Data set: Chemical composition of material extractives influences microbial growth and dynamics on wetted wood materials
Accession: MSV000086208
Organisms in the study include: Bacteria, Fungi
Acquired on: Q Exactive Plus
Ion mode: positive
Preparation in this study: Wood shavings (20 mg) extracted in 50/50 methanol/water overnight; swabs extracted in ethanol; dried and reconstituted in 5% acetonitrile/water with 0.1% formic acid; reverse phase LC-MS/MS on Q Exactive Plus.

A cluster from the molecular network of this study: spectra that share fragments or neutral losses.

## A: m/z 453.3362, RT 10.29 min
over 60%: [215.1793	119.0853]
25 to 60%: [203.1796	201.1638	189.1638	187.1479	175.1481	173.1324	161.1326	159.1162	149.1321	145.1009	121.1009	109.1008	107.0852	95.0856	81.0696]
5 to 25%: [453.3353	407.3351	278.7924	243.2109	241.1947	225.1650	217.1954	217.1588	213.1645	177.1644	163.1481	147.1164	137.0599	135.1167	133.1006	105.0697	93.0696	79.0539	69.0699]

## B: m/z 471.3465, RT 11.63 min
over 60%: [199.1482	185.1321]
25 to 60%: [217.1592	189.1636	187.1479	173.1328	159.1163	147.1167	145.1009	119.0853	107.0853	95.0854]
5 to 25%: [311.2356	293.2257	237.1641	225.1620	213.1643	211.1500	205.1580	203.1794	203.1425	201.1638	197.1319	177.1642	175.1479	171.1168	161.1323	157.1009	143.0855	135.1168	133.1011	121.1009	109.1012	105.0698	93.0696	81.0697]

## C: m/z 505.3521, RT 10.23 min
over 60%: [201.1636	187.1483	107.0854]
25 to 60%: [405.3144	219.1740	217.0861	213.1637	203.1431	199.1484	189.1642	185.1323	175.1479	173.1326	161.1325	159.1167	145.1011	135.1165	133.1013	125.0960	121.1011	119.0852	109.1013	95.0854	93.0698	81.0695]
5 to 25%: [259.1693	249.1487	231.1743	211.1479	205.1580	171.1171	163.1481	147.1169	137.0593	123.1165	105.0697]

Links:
C vs B: delta m/z 34.0056, +H2O2
B vs A: delta m/z 18.0103, +H2O

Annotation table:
B: Level 3: C30H46O4 | [M+H]+ | Machaerogenin or isomer | CC1(CO)CC2C3=CCC4C5(C)CCC(O)C(C)(C)C5CCC4(C)C3(C)CCC23CC1OC3=O The isomer Dumortierigenin (CC1(C)CC(O)C23CC(OC2=O)C2(C)C(=CCC4C5(C)CCC(O)C(C)(C)C5CCC42C)C3C1) fits about as well. Belongs to Prenol lipids.
C: Likely formula C30H48O6 ([M+H]+, ion C30H49O6+).
A: B -H2O, so C30H45O3+; structure inferred from the neighbour only. Most simply water lost: an anhydro form, or an in-source dehydration ion of the same compound, position undetermined.
